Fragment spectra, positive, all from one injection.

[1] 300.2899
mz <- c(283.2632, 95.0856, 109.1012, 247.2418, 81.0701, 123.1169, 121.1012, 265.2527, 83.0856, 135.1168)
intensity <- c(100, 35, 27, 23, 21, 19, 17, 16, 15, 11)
ion <- c("C18H35O2+ loss of NH3", "C7H11+", "C8H13+ loss of C10H25NO2", "C18H31+ loss of 2 H2O + NH3", "C6H9+", "C9H15+ loss of C9H23NO2", "C9H13+ loss of C9H25NO2", "C18H33O+ loss of H2O + NH3", "C6H11+", "C10H15+ loss of C8H23NO2")
-> Likely formula C18H34O2 ([M+NH4]+, ion C18H38NO2+). Confidence 0.94. RT 6.2 min.

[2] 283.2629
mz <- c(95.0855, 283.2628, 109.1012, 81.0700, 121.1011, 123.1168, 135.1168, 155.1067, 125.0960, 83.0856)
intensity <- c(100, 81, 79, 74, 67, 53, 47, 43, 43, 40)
ion <- c("C7H11+ loss of C11H24O2", "C18H35O2+ precursor", "C8H13+ loss of C10H22O2", "C6H9+", "C9H13+ loss of C9H22O2", "C9H15+ loss of C9H20O2", "C10H15+ loss of C8H20O2", NA, "C8H13O+ loss of C10H22O", "C6H11+")
-> Level 3: C18H34O2 | [M+H]+ | FA 18:1 or isomer. Possibly an in-source product of scan 1. RT 6.2 min.

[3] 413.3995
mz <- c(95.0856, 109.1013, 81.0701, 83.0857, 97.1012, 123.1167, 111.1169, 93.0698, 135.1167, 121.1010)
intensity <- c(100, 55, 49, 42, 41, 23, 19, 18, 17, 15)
ion <- c("C7H11+", "C8H13+", "C6H9+", "C6H11+", "C7H13+", "C9H15+", "C8H15+", "C7H9+", "C10H15+", "C9H13+")
-> Likely formula C26H52O3 ([M+H]+, ion C26H53O3+). Confidence 0.86. RT 6.3 min.

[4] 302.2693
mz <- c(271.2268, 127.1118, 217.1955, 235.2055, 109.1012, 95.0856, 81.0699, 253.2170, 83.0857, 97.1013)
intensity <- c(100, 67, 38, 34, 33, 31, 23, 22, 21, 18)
ion <- c("C16H31O3+ loss of CH5N", "C8H15O+ loss of C9H21NO2", "C16H25+ loss of CH11NO3", "C16H27O+ loss of CH9NO2", "C8H13+ loss of C9H23NO3", "C7H11+", "C6H9+", "C16H29O2+ loss of CH7NO", "C6H11+", "C7H13+")
-> Composition C17H36NO3+; not identified further. Confidence 1.00. RT 6.4 min.

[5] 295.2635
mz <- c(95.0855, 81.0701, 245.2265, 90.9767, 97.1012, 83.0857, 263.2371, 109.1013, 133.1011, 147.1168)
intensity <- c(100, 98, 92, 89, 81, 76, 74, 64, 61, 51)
ion <- c("C7H11+", "C6H9+", "C18H29+ loss of CH6O2", NA, "C7H13+ loss of C12H22O2", "C6H11+", "C18H31O+ loss of CH4O", "C8H13+ loss of C11H22O2", "C10H13+ loss of C9H22O2", "C11H15+ loss of C8H20O2")
-> Composition C19H35O2+; not identified further. Confidence 1.00. RT 6.6 min.

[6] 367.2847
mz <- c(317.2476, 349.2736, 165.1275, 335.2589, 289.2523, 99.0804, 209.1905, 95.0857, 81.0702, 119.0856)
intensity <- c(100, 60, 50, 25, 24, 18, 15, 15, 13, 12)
ion <- c("C21H33O2+ loss of CH6O2", "C22H37O3+ loss of H2O", "C11H17O+", "C21H35O3+ loss of CH4O", "C20H33O+ loss of C2H6O3", "C6H11O+", "C14H25O+ loss of C8H14O3", "C7H11+", "C6H9+", "C9H11+")
-> Composition C22H39O4+; not identified further. Confidence 0.99. RT 6.7 min.

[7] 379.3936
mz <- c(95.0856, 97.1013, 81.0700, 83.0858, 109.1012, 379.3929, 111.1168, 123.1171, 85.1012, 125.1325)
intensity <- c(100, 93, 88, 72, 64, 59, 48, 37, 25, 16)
ion <- c("C7H11+", "C7H13+", "C6H9+", "C6H11+", "C8H13+", "C26H51O+ precursor", "C8H15+", "C9H15+", "C6H13+", "C9H17+")
-> Composition C26H51O+; not identified further. Confidence 0.98. RT 6.7 min.

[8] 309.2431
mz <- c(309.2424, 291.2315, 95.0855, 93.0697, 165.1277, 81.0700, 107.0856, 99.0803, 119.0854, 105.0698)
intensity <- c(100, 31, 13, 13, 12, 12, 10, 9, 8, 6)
ion <- c("C19H33O3+ precursor", "C19H31O2+ loss of H2O", "C7H11+", "C7H9+", "C11H17O+ loss of C8H16O2", "C6H9+", "C8H11+", "C6H11O+", "C9H11+ loss of C10H22O3", "C8H9+")
-> Composition C19H33O3+; not identified further. Confidence 1.00. RT 6.7 min.

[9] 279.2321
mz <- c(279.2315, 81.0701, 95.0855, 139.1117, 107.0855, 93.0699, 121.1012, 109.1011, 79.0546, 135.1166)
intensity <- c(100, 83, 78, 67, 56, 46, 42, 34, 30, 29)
ion <- c("C18H31O2+ precursor", "C6H9+ loss of C12H22O2", "C7H11+ loss of C11H20O2", "C9H15O+ loss of C9H16O", "C8H11+ loss of C10H20O2", "C7H9+ loss of C11H22O2", "C9H13+ loss of C9H18O2", "C8H13+ loss of C10H18O2", "C6H7+", "C10H15+ loss of C8H16O2")
-> Composition C18H31O2+; not identified further. Confidence 1.00. RT 6.9 min.

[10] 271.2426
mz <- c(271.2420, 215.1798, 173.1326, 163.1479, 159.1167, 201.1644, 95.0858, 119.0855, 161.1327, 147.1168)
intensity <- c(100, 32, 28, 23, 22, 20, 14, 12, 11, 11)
ion <- c("C20H31+ precursor", "C16H23+ loss of C4H8", "C13H17+ loss of C7H14", "C12H19+ loss of C8H12", "C12H15+ loss of C8H16", "C15H21+ loss of C5H10", "C7H11+ loss of C13H20", "C9H11+ loss of C11H20", "C12H17+ loss of C8H14", "C11H15+ loss of C9H16")
-> Composition C20H31+; not identified further. Confidence 1.00. RT 6.9 min.

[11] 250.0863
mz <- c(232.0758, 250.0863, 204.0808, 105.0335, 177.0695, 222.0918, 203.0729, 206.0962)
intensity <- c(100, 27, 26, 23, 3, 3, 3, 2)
ion <- c("C16H10NO+ loss of H2O", "C16H12NO2+ precursor", "C15H10N+ loss of CH2O2", "C7H5O+ loss of C9H7NO", NA, NA, NA, NA)
-> Composition C16H12NO2+; not identified further. Confidence 1.00. RT 6.9 min.

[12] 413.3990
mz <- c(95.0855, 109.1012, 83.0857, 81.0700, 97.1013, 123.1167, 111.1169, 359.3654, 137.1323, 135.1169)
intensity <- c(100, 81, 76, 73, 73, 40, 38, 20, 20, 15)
ion <- c("C7H11+", "C8H13+", "C6H11+", "C6H9+", "C7H13+", "C9H15+", "C8H15+", NA, "C10H17+", "C10H15+")
-> Likely formula C26H52O3 ([M+H]+, ion C26H53O3+). Confidence 0.86. RT 6.9 min.

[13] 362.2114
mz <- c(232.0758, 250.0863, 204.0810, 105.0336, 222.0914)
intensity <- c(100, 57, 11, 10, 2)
ion <- c("C16H10NO+ loss of C8H18O", "C16H12NO2+ loss of C8H16", "C15H10N+ loss of C9H18O2", "C7H5O+", NA)
-> C24H27NO2, seen as [M+H]+. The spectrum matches Octocrylene, CCCCC(CC)COC(=O)C(C#N)=C(c1ccccc1)c1ccccc1 (MSI level 2). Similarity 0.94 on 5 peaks. RT 7.0 min.

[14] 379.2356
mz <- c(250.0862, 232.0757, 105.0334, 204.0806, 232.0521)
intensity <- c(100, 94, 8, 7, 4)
ion <- c("C16H12NO2+ loss of C8H19N", NA, "C7H5O+", "C15H10N+ loss of C9H21NO2", NA)
-> C24H27NO2, seen as [M+NH4]+; assigned to Octocrylene, CCCCC(CC)COC(=O)C(C#N)=C(c1ccccc1)c1ccccc1. Confidence 0.96. RT 7.0 min.
Ranked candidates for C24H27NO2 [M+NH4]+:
Octocrylene, CCCCC(CC)COC(=O)C(C#N)=C(c1ccccc1)c1ccccc1 0.96
something else 0.04

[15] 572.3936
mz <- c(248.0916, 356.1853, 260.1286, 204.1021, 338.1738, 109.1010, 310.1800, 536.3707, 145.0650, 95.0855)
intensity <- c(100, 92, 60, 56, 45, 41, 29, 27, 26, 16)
ion <- c("C13H14NO4+", "C21H26NO4+", "C15H18NO3+", "C12H14NO2+", "C18H26O6+•", "C8H13+", "C20H24NO2+", NA, "C10H9O+", "C7H11+")
-> Level 4: C34H54NO6+. RT 7.2 min.

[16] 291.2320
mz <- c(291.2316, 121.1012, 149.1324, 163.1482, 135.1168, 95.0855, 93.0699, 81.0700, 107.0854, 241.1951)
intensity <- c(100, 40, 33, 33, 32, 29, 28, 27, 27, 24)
ion <- c("C19H31O2+ precursor", "C9H13+ loss of C10H18O2", "C11H17+ loss of C8H14O2", "C12H19+ loss of C7H12O2", "C10H15+ loss of C9H16O2", "C7H11+ loss of C12H20O2", "C7H9+ loss of C12H22O2", "C6H9+", "C8H11+ loss of C11H20O2", "C18H25+ loss of CH6O2")
-> Composition C19H31O2+; not identified further. Confidence 1.00. RT 7.3 min.

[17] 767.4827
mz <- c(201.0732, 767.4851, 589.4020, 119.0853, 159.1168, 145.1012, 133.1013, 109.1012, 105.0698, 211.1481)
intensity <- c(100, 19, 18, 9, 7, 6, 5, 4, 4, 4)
ion <- c("C7H14NaO5+", "C47H68NaO7+ precursor", "C40H54NaO2+ loss of C7H14O5", "C9H11+", "C12H15+", "C11H13+", "C10H13+", NA, NA, NA)
-> Likely formula C47H68O7 ([M+Na]+, ion C47H68NaO7+). Class: Prenol lipids. Confidence 0.91. RT 7.5 min.

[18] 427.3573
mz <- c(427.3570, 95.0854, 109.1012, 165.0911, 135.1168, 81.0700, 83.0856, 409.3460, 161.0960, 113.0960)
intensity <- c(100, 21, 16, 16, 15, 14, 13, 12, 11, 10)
ion <- c("C29H47O2+ precursor", "C7H11+", "C8H13+", "C10H13O2+", "C10H15+", "C6H9+", "C6H11+", "C29H45O+ loss of H2O", "C11H13O+", "C7H13O+")
-> Composition C29H47O2+; not identified further. Confidence 1.00. RT 7.7 min.

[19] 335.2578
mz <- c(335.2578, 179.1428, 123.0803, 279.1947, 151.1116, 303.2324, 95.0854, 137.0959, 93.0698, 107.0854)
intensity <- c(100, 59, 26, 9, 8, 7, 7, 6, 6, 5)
ion <- c("C21H35O3+ precursor", "C12H19O+ loss of C9H16O2", "C8H11O+", "C17H27O3+ loss of C4H8", "C10H15O+ loss of C11H20O2", "C20H31O2+ loss of CH4O", "C7H11+", "C9H13O+ loss of C12H22O2", "C7H9+", "C8H11+")
-> Composition C21H35O3+; not identified further. Confidence 1.00. RT 7.8 min.

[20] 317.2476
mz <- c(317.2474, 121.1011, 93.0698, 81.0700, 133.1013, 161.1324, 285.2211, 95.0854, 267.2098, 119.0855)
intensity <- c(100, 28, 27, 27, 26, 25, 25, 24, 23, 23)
ion <- c("C21H33O2+ precursor", "C9H13+ loss of C12H20O2", "C7H9+", "C6H9+", "C10H13+ loss of C11H20O2", "C12H17+ loss of C9H16O2", "C20H29O+ loss of CH4O", "C7H11+", "C20H27+ loss of CH6O2", "C9H11+ loss of C12H22O2")
-> Composition C21H33O2+; not identified further. Confidence 1.00. RT 7.8 min.

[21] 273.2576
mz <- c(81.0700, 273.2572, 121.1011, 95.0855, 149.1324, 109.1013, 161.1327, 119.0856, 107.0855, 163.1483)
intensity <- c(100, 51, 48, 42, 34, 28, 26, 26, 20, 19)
ion <- c("C6H9+ loss of C14H24", "C20H33+ precursor", "C9H13+ loss of C11H20", "C7H11+ loss of C13H22", "C11H17+ loss of C9H16", "C8H13+ loss of C12H20", "C12H17+ loss of C8H16", "C9H11+ loss of C11H22", "C8H11+ loss of C12H22", "C12H19+ loss of C8H14")
-> Composition C20H33+; not identified further. Confidence 1.00. RT 7.9 min.

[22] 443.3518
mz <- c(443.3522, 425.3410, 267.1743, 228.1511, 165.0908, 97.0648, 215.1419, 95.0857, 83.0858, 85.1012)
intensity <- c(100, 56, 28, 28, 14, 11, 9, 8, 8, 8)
ion <- c("C29H47O3+ precursor", "C29H45O2+ loss of H2O", NA, "C16H20O+•", "C10H13O2+", "C6H9O+", NA, "C7H11+", "C6H11+", "C6H13+")
-> Composition C29H47O3+; not identified further. Class: Steroids and steroid derivatives. Confidence 0.99. RT 7.9 min.

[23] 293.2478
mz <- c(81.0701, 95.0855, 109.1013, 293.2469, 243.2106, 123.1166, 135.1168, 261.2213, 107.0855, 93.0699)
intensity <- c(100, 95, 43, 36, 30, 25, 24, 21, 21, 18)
ion <- c("C6H9+", "C7H11+ loss of C12H22O2", "C8H13+ loss of C11H20O2", "C19H33O2+ precursor", "C18H27+ loss of CH6O2", "C9H15+ loss of C10H18O2", "C10H15+ loss of C9H18O2", "C18H29O+ loss of CH4O", "C8H11+ loss of C11H22O2", "C7H9+")
-> Likely formula C19H32O2 ([M+H]+, ion C19H33O2+). Confidence 0.93. RT 8.1 min.

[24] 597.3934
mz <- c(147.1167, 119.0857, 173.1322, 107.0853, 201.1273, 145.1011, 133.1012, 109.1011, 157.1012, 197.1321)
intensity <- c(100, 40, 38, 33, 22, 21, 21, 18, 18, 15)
ion <- c("C11H15+", "C9H11+", "C13H17+", "C8H11+", "C14H17O+", "C11H13+", "C10H13+", "C8H13+", "C12H13+", "C15H17+")
-> Composition C40H53O4+; not identified further. Confidence 1.00. RT 8.1 min.

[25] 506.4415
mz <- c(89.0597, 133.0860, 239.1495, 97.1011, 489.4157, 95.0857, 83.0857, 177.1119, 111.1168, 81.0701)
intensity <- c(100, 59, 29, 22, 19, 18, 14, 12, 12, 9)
ion <- c(NA, NA, "C10H23O6+", "C7H13+", "C28H57O6+ loss of NH3", "C7H11+", "C6H11+", NA, "C8H15+", "C6H9+")
-> Likely formula C28H56O6 ([M+NH4]+, ion C28H60NO6+). Confidence 0.98. RT 8.3 min.
Ranked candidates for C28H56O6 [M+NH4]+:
CCCCCCCCC=CCCCCCCCCOCCOCCOCCOCCOCCO 0.49
something else 0.51

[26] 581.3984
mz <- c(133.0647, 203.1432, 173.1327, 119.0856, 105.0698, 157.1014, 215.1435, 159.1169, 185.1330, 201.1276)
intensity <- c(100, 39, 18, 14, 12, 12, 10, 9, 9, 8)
ion <- c("C9H9O+", "C14H19O+", "C13H17+", "C9H11+", "C8H9+", "C12H13+", "C15H19O+", "C12H15+", "C14H17+", "C14H17O+")
-> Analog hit: Canthaxanthin (Euglenanone) | CC(C=CC=C(C)C=CC1=C(C)C(=O)CCC1(C)C)=CC=CC=C(C)C=CC=C(C)C=CC1=C(C)C(=O)CCC1(C)C | [M+H]+ | delta +15.9949 | +O. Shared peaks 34, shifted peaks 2. Ion C40H53O3+, neutral C40H52O3. Suggests an extra oxygen (hydroxylated or oxidized form). The scaffold is a hypothesis. RT 8.4 min.

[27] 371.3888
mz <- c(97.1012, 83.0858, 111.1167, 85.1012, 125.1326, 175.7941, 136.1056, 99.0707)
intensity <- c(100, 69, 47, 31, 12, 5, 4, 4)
ion <- c("C7H13+", "C6H11+", "C8H15+", "C6H13+", "C9H17+", NA, NA, NA)
-> Likely formula C24H50O2 ([M+H]+, ion C24H51O2+). Confidence 0.93. RT 8.4 min.
Ranked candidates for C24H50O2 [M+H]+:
tetracosane-1,14-diol, CCCCCCCCCCC(O)CCCCCCCCCCCCCO 0.08
tetracosane-1,15-diol, CCCCCCCCCC(O)CCCCCCCCCCCCCCO 0.08
tetracosane-1,12-diol, CCCCCCCCCCCCC(O)CCCCCCCCCCCO 0.08
1,24-Tetracosanediol, OCCCCCCCCCCCCCCCCCCCCCCCCO 0.05
CCCCCCCCCCCC(O)CCCCCCCCCCCCO (in silico) 0.04
something else 0.67

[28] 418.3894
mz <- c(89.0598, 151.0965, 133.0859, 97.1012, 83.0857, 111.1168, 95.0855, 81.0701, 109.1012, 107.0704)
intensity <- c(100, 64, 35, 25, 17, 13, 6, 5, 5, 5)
ion <- c(NA, "C6H15O4+", NA, "C7H13+", "C6H11+", "C8H15+", "C7H11+", "C6H9+", "C8H13+", "C4H11O3+")
-> Likely formula C24H48O4 ([M+NH4]+, ion C24H52NO4+). Confidence 0.98. RT 8.4 min.
Ranked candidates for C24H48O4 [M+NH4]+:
2-[2-[2-[(Z)-octadec-9-enoxy]ethoxy]ethoxy]ethanol, CCCCCCCCC=CCCCCCCCCOCCOCCOCCO 0.44
something else 0.56

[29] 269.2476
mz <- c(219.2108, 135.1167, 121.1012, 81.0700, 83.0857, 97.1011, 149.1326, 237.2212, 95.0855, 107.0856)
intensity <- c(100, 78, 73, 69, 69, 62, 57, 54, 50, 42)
ion <- c("C16H27+ loss of CH6O2", "C10H15+ loss of C7H18O2", "C9H13+ loss of C8H20O2", "C6H9+ loss of C11H24O2", "C6H11+ loss of C11H22O2", "C7H13+ loss of C10H20O2", NA, "C16H29O+ loss of CH4O", "C7H11+ loss of C10H22O2", "C8H11+ loss of C9H22O2")
-> Composition C17H33O2+; not identified further. Confidence 1.00. RT 8.4 min.
Ranked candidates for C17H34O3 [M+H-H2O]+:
methyl 7-hydroxyhexadecanoate, CCCCCCCCCC(O)CCCCCC(=O)OC 0.07
methyl 10-hydroxyhexadecanoate, CCCCCCC(O)CCCCCCCCC(=O)OC 0.07
methyl 8-hydroxyhexadecanoate, CCCCCCCCC(O)CCCCCCC(=O)OC 0.06
methyl 6-hydroxyhexadecanoate, CCCCCCCCCCC(O)CCCCC(=O)OC 0.05
methyl 9-hydroxyhexadecanoate, CCCCCCCC(O)CCCCCCCC(=O)OC 0.03
something else 0.72

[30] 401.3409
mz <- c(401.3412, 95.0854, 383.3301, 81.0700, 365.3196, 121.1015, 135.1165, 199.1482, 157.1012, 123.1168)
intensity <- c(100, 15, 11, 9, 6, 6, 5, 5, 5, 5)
ion <- c("C27H45O2+ precursor", "C7H11+", "C27H43O+ loss of H2O", "C6H9+", "C27H41+ loss of 2 H2O", "C9H13+", "C10H15+", "C15H19+", "C12H13+", "C9H15+")
-> Composition C27H45O2+; not identified further. Class: Steroids and steroid derivatives. Confidence 1.00. RT 8.5 min.

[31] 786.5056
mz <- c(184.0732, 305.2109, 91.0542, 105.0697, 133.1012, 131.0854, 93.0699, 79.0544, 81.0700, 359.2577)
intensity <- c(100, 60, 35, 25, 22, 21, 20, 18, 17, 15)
ion <- c("C5H15NO4P+", "C19H29O3+", "C7H7+", "C8H9+", "C10H13+", "C10H11+", "C7H9+", "C6H7+", "C6H9+", "C23H35O3+")
-> The ion is best explained as C45H73NO8P+. RT 8.5 min.

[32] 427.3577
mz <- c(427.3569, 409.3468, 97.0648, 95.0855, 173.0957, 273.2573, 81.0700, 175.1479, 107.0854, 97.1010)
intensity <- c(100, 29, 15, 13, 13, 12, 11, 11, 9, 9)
ion <- c("C29H47O2+ precursor", "C29H45O+ loss of H2O", "C6H9O+", "C7H11+", "C12H13O+", "C20H33+ loss of C9H14O2", "C6H9+", "C13H19+", "C8H11+", "C7H13+")
-> Composition C29H47O2+; not identified further. Class: Steroids and steroid derivatives. Confidence 1.00. RT 8.6 min.

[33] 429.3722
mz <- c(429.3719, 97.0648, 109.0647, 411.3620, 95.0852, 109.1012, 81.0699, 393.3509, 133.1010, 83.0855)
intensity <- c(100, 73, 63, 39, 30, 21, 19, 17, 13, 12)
ion <- c("C29H49O2+ precursor", "C6H9O+", "C7H9O+", "C29H47O+ loss of H2O", "C7H11+", "C8H13+", "C6H9+", "C29H45+ loss of 2 H2O", "C10H13+", "C6H11+")
-> Composition C29H49O2+; not identified further. Confidence 1.00. RT 8.9 min.

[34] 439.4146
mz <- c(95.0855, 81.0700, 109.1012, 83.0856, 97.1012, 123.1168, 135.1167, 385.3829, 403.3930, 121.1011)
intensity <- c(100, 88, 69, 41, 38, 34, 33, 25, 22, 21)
ion <- c("C7H11+", "C6H9+", "C8H13+", "C6H11+", "C7H13+", "C9H15+", "C10H15+", "C28H49+ loss of 3 H2O", "C28H51O+ loss of 2 H2O", "C9H13+")
-> Composition C28H55O3+; not identified further. Confidence 1.00. RT 9.0 min.

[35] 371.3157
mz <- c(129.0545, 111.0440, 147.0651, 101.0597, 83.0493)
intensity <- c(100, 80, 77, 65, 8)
ion <- c("C6H9O3+", "C6H7O2+", "C6H11O4+", "C5H9O2+", "C5H7O+")
-> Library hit: Di(2-ethylhexyl) adipate; C22H42O4; [M+H]+; CCCCC(CC)COC(=O)CCCCC(=O)OCC(CC)CCCC. RT 9.0 min.

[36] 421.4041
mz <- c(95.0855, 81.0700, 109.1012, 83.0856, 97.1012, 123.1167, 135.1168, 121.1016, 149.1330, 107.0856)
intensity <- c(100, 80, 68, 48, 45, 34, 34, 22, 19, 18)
ion <- c("C7H11+", "C6H9+", "C8H13+", "C6H11+", "C7H13+", "C9H15+", "C10H15+", "C9H13+", "C11H17+", "C8H11+")
-> Composition C28H53O2+; not identified further. Confidence 0.99. RT 9.0 min.

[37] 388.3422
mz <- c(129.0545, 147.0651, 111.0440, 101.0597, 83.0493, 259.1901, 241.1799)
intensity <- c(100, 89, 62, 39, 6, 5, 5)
ion <- c("C6H9O3+", "C6H11O4+", "C6H7O2+", "C5H9O2+", "C5H7O+", "C14H27O4+ loss of C8H19N", NA)
-> Composition C22H46NO4+; not identified further. Confidence 1.00. RT 9.0 min.

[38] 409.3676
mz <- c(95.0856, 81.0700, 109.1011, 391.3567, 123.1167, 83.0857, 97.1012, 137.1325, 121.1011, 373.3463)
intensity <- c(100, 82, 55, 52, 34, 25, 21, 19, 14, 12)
ion <- c("C7H11+", "C6H9+", "C8H13+", "C26H47O2+ loss of H2O", "C9H15+", "C6H11+", "C7H13+", "C10H17+", "C9H13+", "C26H45O+ loss of 2 H2O")
-> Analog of FA 22:1; mass difference +70.0419, +C4H6O. 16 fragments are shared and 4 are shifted. That gives C26H48O3 ([M+H]+). The formula is firmer than the structure. RT 9.1 min.

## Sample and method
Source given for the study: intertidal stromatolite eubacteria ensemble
Instrument: Q Exactive
Preparation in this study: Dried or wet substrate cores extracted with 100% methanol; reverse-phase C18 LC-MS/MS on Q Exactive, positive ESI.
Material: stromatolite substrate core
Method: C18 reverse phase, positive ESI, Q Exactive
Core depth: top
Extract: methanol (100%)
Study: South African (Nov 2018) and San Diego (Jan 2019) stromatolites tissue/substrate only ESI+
